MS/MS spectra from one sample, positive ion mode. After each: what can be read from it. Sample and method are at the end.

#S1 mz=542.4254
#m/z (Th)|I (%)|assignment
59.0498|2.93|
87.0445|4.33|C4H7O2+
89.0601|100.00|C4H9O2+
90.0634|3.32|
101.0600|34.11|C5H9O2+
102.0633|2.64|
133.0858|64.50|C6H13O3+
134.0891|2.67|
177.1118|12.74|C8H17O4+
221.1379|2.75|
239.1486|3.53|
283.1746|2.88|
327.2007|21.72|C14H31O8+
328.2042|4.49|
415.2527|4.35|
Interpretation: Likely formula C27H56O9 ([M+NH4]+, ion C27H60NO9+). Likely class: Organooxygen compounds. RT = 276 s.
Candidates for C27H56O9 [M+NH4]+, with the chance of each: 0.18 CCCCCCCCCCCOCCOCCOCCOCCOCCOCCOCCOCCO | 0.10 CCCCCCCCCC(C)OCCOCCOCCOCCOCCOCCOCCOCCO (in silico) | 0.04 CCCCCCCCC(CC)OCCOCCOCCOCCOCCOCCOCCOCCO (in silico) | 0.68 none of these

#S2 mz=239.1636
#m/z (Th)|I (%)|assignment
57.0706|100.00|C4H9+
67.0548|19.52|C5H7+
69.0704|35.91|C5H9+
71.0497|20.56|C4H7O+
71.0861|18.42|C5H11+
79.0547|16.06|C6H7+
81.0703|40.01|C6H9+
83.0860|25.59|C6H11+
85.0652|74.17|C5H9O+
93.0702|36.40|C7H9+
95.0494|26.98|C6H7O+
95.0858|55.91|C7H11+
97.0651|15.71|C6H9O+
97.1014|21.40|C7H13+
107.0857|28.69|C8H11+
109.1013|37.52|C8H13+
121.1012|31.67|
123.0804|98.83|C8H11O+
123.1168|21.90|
133.1010|16.22|C10H13+
137.0959|52.20|C9H13O+
139.0750|25.56|C8H11O2+
141.0907|17.85|C8H13O2+
203.1791|18.95|
221.1532|32.81|C14H21O2+
221.1895|25.71|
223.1687|27.98|
239.1635|32.79|precursor
Interpretation: Composition C14H23O3+; not identified further. RT = 275 s

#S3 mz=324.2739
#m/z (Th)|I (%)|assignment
57.0706|29.32|C4H9+
67.0548|3.28|
69.0704|5.75|C5H9+
71.0861|39.55|C5H11+
73.0653|3.83|
81.0703|6.52|C6H9+
83.0860|3.03|
85.0652|2.89|
89.0601|100.00|C4H9O2+
90.0634|5.09|
93.0701|2.68|
95.0162|10.33|
95.0858|6.84|C7H11+
107.0704|5.20|C4H11O3+
109.1013|5.26|C8H13+
121.1011|3.36|
133.0858|35.64|C6H13O3+
134.0891|3.16|
151.0961|4.39|C6H15O4+
177.1118|8.23|C8H17O4+
195.1223|23.17|C8H19O5+
201.1845|4.69|
207.1012|10.14|
235.0959|11.82|
253.1065|6.77|
307.1895|2.85|
307.2470|35.11|
308.2502|7.29|
Interpretation: Likely formula C16H34O5 ([M+NH4]+, ion C16H38NO5+). Likely class: Organooxygen compounds. RT = 279 s.
Candidates for C16H34O5 [M+NH4]+, with the chance of each: 0.42 CCCCCCCCOCCOCCOCCOCCO | 0.03 2-[2-[2-[2-(3-methylheptoxy)ethoxy]ethoxy]ethoxy]ethanol, CCCCC(C)CCOCCOCCOCCOCCO | 0.55 none of these

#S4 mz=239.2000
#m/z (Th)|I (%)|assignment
55.0549|12.13|C4H7+
57.0706|82.42|C4H9+
67.0548|12.76|C5H7+
69.0704|17.92|C5H9+
71.0497|8.89|C4H7O+
71.0860|8.89|C5H11+
79.0547|10.60|C6H7+
81.0703|22.30|C6H9+
83.0859|13.66|C6H11+
85.0652|63.92|C5H9O+
93.0702|21.84|C7H9+
95.0494|11.63|C6H7O+
95.0858|34.40|C7H11+
97.1014|12.88|C7H13+
107.0857|14.54|C8H11+
109.1013|16.86|C8H13+
113.0962|8.25|C7H13O+
121.1011|20.36|
123.0804|100.00|C8H11O+
123.1167|8.89|
133.1010|9.92|
137.0958|26.49|C9H13O+
139.0751|10.75|C8H11O2+
177.1634|8.81|C13H21+
203.1790|10.93|C15H23+
221.1532|14.75|
221.1895|12.84|C15H25O+
223.1688|15.03|C14H23O2+
Interpretation: Composition C15H27O2+; not identified further. RT = 281 s

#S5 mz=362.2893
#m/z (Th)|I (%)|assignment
57.0706|24.40|C4H9+
67.0548|18.02|C5H7+
69.0704|23.89|C5H9+
81.0703|29.10|C6H9+
83.0860|18.95|C6H11+
85.1016|48.63|C6H13+
89.0601|48.24|
93.0702|15.70|C7H9+
95.0162|16.48|
95.0858|40.53|C7H11+
97.1014|21.08|C7H13+
107.0857|20.74|C8H11+
109.1013|23.78|C8H13+
111.0442|22.39|C6H7O2+
113.0962|48.14|C7H13O+
121.1012|30.30|
125.0960|17.83|C8H13O+
139.1115|32.59|C9H15O+
151.0962|100.00|C6H15O4+
165.1272|16.10|C11H17O+
185.1170|22.53|C10H17O3+
197.1897|23.88|C13H25O+
277.2156|72.36|C18H29O2+
278.2194|18.27|
295.2261|73.00|C18H31O3+
296.2295|19.91|
309.2417|64.45|
310.2452|16.38|
Interpretation: Likely formula C19H36O5 ([M+NH4]+, ion C19H40NO5+). RT = 284 s

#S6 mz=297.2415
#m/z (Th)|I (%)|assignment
55.0549|12.78|C4H7+
57.0706|29.81|C4H9+
67.0548|33.91|C5H7+
69.0704|30.22|C5H9+
71.0497|12.63|C4H7O+
71.0861|13.79|C5H11+
81.0703|75.78|C6H9+
83.0860|38.92|C6H11+
85.0652|12.42|C5H9O+
93.0702|22.41|C7H9+
95.0858|100.00|C7H11+
97.0650|11.60|C6H9O+
97.1014|24.06|C7H13+
100.1123|30.91|
107.0857|27.95|C8H11+
109.1013|53.66|C8H13+
111.0806|13.35|C7H11O+
121.1011|36.25|
123.1168|21.55|
133.1010|13.53|C10H13+
135.1166|32.71|
147.1165|13.94|C11H15+
149.1322|14.28|C11H17+
161.1321|11.77|C12H17+
261.2207|21.66|C18H29O+
263.1998|11.77|C17H27O2+
279.2312|58.01|C18H31O2+
297.2420|22.22|precursor
Interpretation: Composition C18H33O3+; not identified further. RT = 285 s

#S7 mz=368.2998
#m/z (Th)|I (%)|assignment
55.0549|6.80|C4H7+
57.0706|26.66|C4H9+
67.0548|8.22|C5H7+
69.0705|15.06|C5H9+
71.0861|33.54|C5H11+
81.0703|19.37|C6H9+
83.0860|9.53|C6H11+
85.0652|6.78|C5H9O+
89.0601|100.00|C4H9O2+
93.0702|9.06|C7H9+
95.0858|16.30|C7H11+
99.0809|7.18|C6H11O+
107.0857|7.56|C8H11+
109.1012|11.77|C8H13+
119.0856|6.01|C9H11+
121.1012|12.85|
123.0804|12.71|C8H11O+
123.1167|7.59|
133.0857|45.90|C6H13O3+
133.1010|6.61|C10H13+
135.1167|8.00|
137.0959|6.95|C9H13O+
147.1168|6.46|C11H15+
170.1169|8.17|C9H16NO2+
177.1114|8.29|C8H17O4+
239.1485|12.68|C10H23O6+
254.1039|6.33|
351.2735|12.21|C18H39O6+
Interpretation: Likely formula C18H38O6 ([M+NH4]+, ion C18H42NO6+). Likely class: Organooxygen compounds. RT = 282 s.
Candidates for C18H38O6 [M+NH4]+, with the chance of each: 0.41 3,6,9,12,15-Pentaoxatricosan-1-ol, CCCCCCCCOCCOCCOCCOCCOCCO | 0.59 none of these

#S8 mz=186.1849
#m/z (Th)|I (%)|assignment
57.0706|1.18|
71.0861|9.46|C5H11+
88.0760|1.82|
102.0915|1.01|
116.1070|45.68|C6H14NO+
117.1103|3.07|
145.1009|1.14|
186.1849|100.00|precursor
Interpretation: Likely formula C11H23NO ([M+H]+, ion C11H24NO+). RT = 282 s.
Candidates for C11H23NO [M+H]+, with the chance of each: 0.18 4-methyl-N-(2-methylbutyl)pentanamide, CCC(C)CNC(=O)CCC(C)C | 0.13 CCC(C)CNC(=O)C(C)C(C)C (in silico) | 0.11 N-[(2S)-2-methylbutyl]hexanamide, CCCCCC(=O)NCC(C)CC | 0.05 N-pentylhexanamide, CCCCCNC(=O)CCCCC | 0.03 3-methyl-N-(2-methylbutyl)pentanamide, CCC(C)CNC(=O)CC(C)CC | 0.50 none of these

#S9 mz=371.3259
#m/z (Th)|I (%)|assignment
55.0549|7.97|C4H7+
57.0706|14.87|C4H9+
67.0548|12.52|C5H7+
69.0704|18.84|C5H9+
71.0861|13.77|C5H11+
81.0703|25.66|C6H9+
83.0860|16.55|C6H11+
93.0702|5.47|C7H9+
95.0858|27.98|C7H11+
97.1014|14.00|C7H13+
107.0857|5.62|C8H11+
109.1013|18.51|C8H13+
111.1169|5.63|C8H15+
121.1011|7.78|
123.0804|4.91|C8H11O+
123.1168|10.66|
133.1010|5.08|C10H13+
135.1167|4.60|
137.1323|4.31|C10H17+
141.1271|4.65|C9H17O+
147.1166|5.21|C11H15+
149.1322|4.26|C11H17+
155.1428|4.19|C10H19O+
245.2258|6.24|C18H29+
263.2365|5.98|C18H31O+
268.2629|100.00|C17H34NO+
269.2663|21.62|
355.2831|5.10|
Interpretation: Composition C21H43N2O3+; not identified further. RT = 283 s

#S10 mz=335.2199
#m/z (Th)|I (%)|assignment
57.0706|9.44|C4H9+
69.0705|7.92|C5H9+
71.0497|16.19|C4H7O+
81.0703|12.72|C6H9+
83.0860|6.19|C6H11+
89.0601|60.99|
93.0702|17.10|C7H9+
95.0858|15.81|C7H11+
105.0700|9.15|C8H9+
107.0857|7.76|C8H11+
109.1013|26.64|C8H13+
119.0855|12.92|C9H11+
121.1012|13.21|
123.0804|10.89|C8H11O+
131.0855|8.10|C10H11+
133.1008|6.12|C10H13+
145.1010|13.73|C11H13+
159.1165|7.35|C12H15+
167.1063|6.22|C10H15O2+
194.1149|24.91|
199.1477|10.02|C15H19+
201.1634|100.00|C15H21+
202.1668|19.18|
208.1305|13.55|
247.1688|9.97|C16H23O2+
271.2054|13.50|C19H27O+
317.2106|7.87|C20H29O3+
335.2189|40.04|precursor
Interpretation: Likely formula C20H30O4 ([M+H]+, ion C20H31O4+). RT = 278 s.
Candidates for C20H30O4 [M+H]+, with the chance of each: 0.08 CC(C)C1(O)C=C2C(=O)CC3C(C)(C(=O)O)CCCC3(C)C2CC1 | 0.04 CC1(C(=O)O)CCCC2(C)C3CC4OC(C)(C)C4(O)C=C3CCC12 | 0.88 none of these

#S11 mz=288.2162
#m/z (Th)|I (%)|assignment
55.0549|11.27|C4H7+
57.0705|20.01|C4H9+
67.0548|100.00|C5H7+
69.0704|19.82|C5H9+
71.0497|57.63|C4H7O+
71.0861|9.40|C5H11+
81.0703|64.26|C6H9+
83.0859|15.95|C6H11+
85.0652|57.48|C5H9O+
85.1016|9.09|C6H13+
88.0761|14.09|
90.9770|12.75|
95.0494|24.37|C6H7O+
95.0858|41.86|C7H11+
97.1014|13.52|C7H13+
99.0443|31.93|C5H7O2+
99.0806|16.11|C6H11O+
106.0863|9.18|
109.1013|23.41|C8H13+
113.0598|86.80|C6H9O2+
113.0962|10.26|C7H13O+
121.1011|14.17|
123.1168|33.32|
131.0702|50.34|C6H11O3+
141.1271|9.98|C9H17O+
183.1739|13.23|C12H23O+
253.1795|11.35|C15H25O3+
271.1896|24.13|
Interpretation: Likely formula C15H26O4 ([M+NH4]+, ion C15H30NO4+). RT = 274 s

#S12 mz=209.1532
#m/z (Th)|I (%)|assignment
55.0549|1.11|C4H7+
57.0342|1.00|C3H5O+
57.0706|10.60|C4H9+
67.0548|1.21|C5H7+
69.0704|1.92|C5H9+
71.0861|0.98|C5H11+
81.0703|2.56|C6H9+
83.0859|2.17|C6H11+
85.0652|0.97|C5H9O+
93.0702|1.56|C7H9+
95.0858|4.23|C7H11+
97.1014|1.40|C7H13+
105.0337|5.32|C7H5O+
107.0856|1.55|C8H11+
109.1013|3.54|C8H13+
111.0805|1.24|C7H11O+
121.1012|1.28|
123.1168|1.54|
125.0960|1.48|C8H13O+
135.1166|1.74|
137.1322|0.95|C10H17+
149.1323|0.99|C11H17+
153.0907|3.89|C9H13O2+
155.1063|0.88|C9H15O2+
175.1478|0.88|
191.1789|1.05|
193.1222|0.91|C12H17O2+
209.1532|100.00|precursor
Interpretation: Composition C13H21O2+; not identified further. RT = 280 s

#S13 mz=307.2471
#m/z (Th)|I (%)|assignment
55.0549|5.73|C4H7+
57.0706|44.80|C4H9+
67.0548|6.84|C5H7+
69.0705|13.73|C5H9+
71.0861|47.44|C5H11+
74.0970|15.62|
81.0703|12.09|C6H9+
83.0859|7.09|C6H11+
85.0652|7.96|C5H9O+
89.0601|100.00|C4H9O2+
93.0701|8.54|C7H9+
95.0858|16.30|C7H11+
107.0704|6.32|C4H11O3+
107.0857|7.55|C8H11+
109.1013|11.80|C8H13+
119.0855|7.33|C9H11+
121.1011|11.03|
123.0804|9.36|C8H11O+
133.0858|30.81|C6H13O3+
133.1009|6.98|C10H13+
135.1165|6.96|
195.1224|12.72|C8H19O5+
249.1821|15.38|
273.1841|7.38|
290.2078|5.77|
291.1949|14.20|
291.2310|6.01|
307.2463|6.06|precursor
Interpretation: Likely formula C16H34O5 ([M+H]+, ion C16H35O5+). RT = 280 s.
Candidates for C16H34O5 [M+H]+, with the chance of each: 0.42 CCCCCCCCOCCOCCOCCOCCO | 0.58 none of these

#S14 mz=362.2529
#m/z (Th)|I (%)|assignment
55.0549|19.31|C4H7+
69.0704|17.81|C5H9+
81.0703|27.69|C6H9+
83.0495|19.63|C5H7O+
83.0859|18.82|C6H11+
85.1016|25.15|C6H13+
89.0600|36.72|C4H9O2+
93.0702|12.72|C7H9+
95.0858|27.08|C7H11+
97.1014|19.90|C7H13+
101.0599|75.98|C5H9O2+
107.0857|17.08|C8H11+
109.1013|16.22|C8H13+
111.0441|100.00|C6H7O2+
113.0961|25.39|C7H13O+
121.1011|24.28|
129.0545|71.39|C6H9O3+
139.1115|19.47|C9H15O+
147.0649|46.70|C6H11O4+
151.0962|63.13|C6H15O4+
163.1478|45.34|C12H19+
181.1583|45.58|C12H21O+
199.1688|53.71|C12H23O2+
277.2155|36.13|
295.2260|33.74|
309.2052|13.35|
309.2416|33.35|
327.2158|17.76|
Interpretation: Likely formula C18H32O6 ([M+NH4]+, ion C18H36NO6+). Likely class: Fatty Acyls. RT = 283 s.
Candidates for C18H32O6 [M+NH4]+, with the chance of each: 0.12 O=C(O)CCCCCCCCCCCOC(=O)CCCCC(=O)O (in silico) | 0.88 none of these

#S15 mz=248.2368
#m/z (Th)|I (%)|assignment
57.0705|0.63|C4H9+
79.0547|4.60|C6H7+
81.0703|10.79|C6H9+
82.0292|0.72|
84.0448|1.27|
85.0652|0.88|
87.0193|1.66|
95.0858|0.91|C7H11+
99.0192|0.58|
106.0651|0.57|C7H8N+
107.0856|0.79|C8H11+
109.1013|1.88|C8H13+
121.1012|0.77|
123.1167|0.63|
124.0869|1.06|
127.0501|0.91|
130.0246|1.15|
135.1166|0.65|
165.0907|1.66|
170.0557|1.57|
248.2367|100.00|precursor
Interpretation: Composition C17H30N+; not identified further. RT = 279 s

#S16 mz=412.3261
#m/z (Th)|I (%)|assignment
57.0706|21.90|C4H9+
69.0704|4.16|C5H9+
71.0861|32.76|C5H11+
72.0894|2.82|
73.0653|4.32|C4H9O+
81.0703|2.11|
83.0860|2.59|
85.0652|3.95|
87.0444|3.23|
89.0601|100.00|C4H9O2+
90.0634|4.75|
95.0857|3.62|
107.0856|2.07|
113.1325|2.60|
117.0911|3.83|
123.0803|2.19|
133.0858|42.87|C6H13O3+
134.0893|3.46|
157.1584|2.03|
177.1118|10.88|C8H17O4+
195.1223|4.03|C8H19O5+
201.1845|6.81|C12H25O2+
245.2106|2.36|
283.1743|6.79|
395.2992|9.95|
396.3028|2.90|
Interpretation: Likely formula C20H42O7 ([M+NH4]+, ion C20H46NO7+). Likely class: Organooxygen compounds. RT = 282 s.
Candidates for C20H42O7 [M+NH4]+, with the chance of each: 0.47 CCCCCCCCOCCOCCOCCOCCOCCOCCO | 0.04 CCCCC(CC)COCCOCCOCCOCCOCCOCCO | 0.49 none of these

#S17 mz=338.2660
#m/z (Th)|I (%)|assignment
57.0706|1.04|C4H9+
62.9824|1.74|
67.0548|0.82|C5H7+
69.0704|0.73|C5H9+
71.0861|0.61|C5H11+
81.0703|1.38|C6H9+
83.0860|0.64|C6H11+
85.0652|0.81|C5H9O+
89.0600|0.59|
93.0702|0.77|C7H9+
95.0859|1.82|C7H11+
99.0807|0.61|C6H11O+
107.0857|0.99|C8H11+
109.1014|1.23|C8H13+
119.0856|0.65|C9H11+
121.1011|1.04|
123.0804|0.86|C8H11O+
123.1167|0.54|
131.0854|0.53|C10H11+
135.1167|0.59|
137.0957|0.58|C9H13O+
149.0231|1.27|
165.0544|0.58|
193.0491|0.57|
303.1948|0.65|
321.2046|0.57|
321.2413|0.63|C18H34NaO3+
338.2659|100.00|precursor
Interpretation: Composition C18H37NNaO3+; not identified further. This ion alone may not settle the call. RT = 278 s

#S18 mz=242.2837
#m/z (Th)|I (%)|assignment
55.0549|3.38|C4H7+
57.0706|17.29|C4H9+
58.0739|0.95|
67.0548|0.55|
69.0704|1.85|C5H9+
71.0861|20.90|C5H11+
72.0894|1.34|
73.0289|1.60|
81.0703|1.02|
83.0859|9.85|C6H11+
85.0652|0.75|
95.0858|2.80|
97.1014|0.68|
99.0807|0.62|
107.0857|0.97|
109.1013|2.58|
121.1012|1.60|
123.1168|1.36|
127.1116|0.63|
130.1589|10.14|C8H20N+
131.1622|0.99|
135.1167|1.37|
149.1322|1.90|
151.1478|2.61|
155.1064|0.62|
191.1790|3.93|
227.2000|2.55|
242.2837|100.00|precursor
Interpretation: Composition C16H36N+; not identified further. Likely class: Organonitrogen compounds. RT = 275 s

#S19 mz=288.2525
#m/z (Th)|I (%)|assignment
57.0706|4.06|C4H9+
67.0548|2.30|C5H7+
70.0657|8.44|C4H8N+
71.0497|5.23|
81.0703|3.00|C6H9+
88.0761|52.05|C4H10NO+
89.0794|2.58|
95.0858|5.81|C7H11+
99.0443|2.84|
106.0864|100.00|C4H12NO2+
107.0897|4.84|
109.1013|3.59|C8H13+
135.1167|3.40|
227.2001|18.38|C14H27O2+
228.2036|3.23|
270.2421|2.73|C16H32NO2+
288.2527|10.36|precursor
Interpretation: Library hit: Lauryl diethanolamide; C16H33NO3; [M+H]+; CCCCCCCCCCCC(=O)N(CCO)CCO. The spectrum does not place double bonds or branches. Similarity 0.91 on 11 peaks. RT = 284 s

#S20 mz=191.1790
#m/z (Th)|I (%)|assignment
55.0549|12.79|C4H7+
57.0706|10.64|C4H9+
67.0548|7.35|C5H7+
69.0704|15.15|C5H9+
79.0547|6.46|C6H7+
81.0703|12.07|C6H9+
83.0859|24.87|C6H11+
91.0546|11.65|C7H7+
93.0702|28.05|C7H9+
95.0858|24.07|C7H11+
105.0700|12.93|C8H9+
107.0857|51.66|C8H11+
108.0890|5.67|
109.0648|5.30|
109.1013|19.51|C8H13+
119.0491|5.20|
119.0855|27.78|C9H11+
121.1011|42.87|
122.1044|5.29|
123.1168|9.46|
128.0191|26.17|
133.1010|12.26|C10H13+
135.1166|100.00|
136.1199|12.48|
137.0958|7.12|
149.1322|17.16|C11H17+
175.1477|9.79|C13H19+
191.1790|26.66|precursor
Interpretation: Composition C14H23+; not identified further. RT = 282 s

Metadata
Acquired on: Q Exactive
Run type: blank
Dataset: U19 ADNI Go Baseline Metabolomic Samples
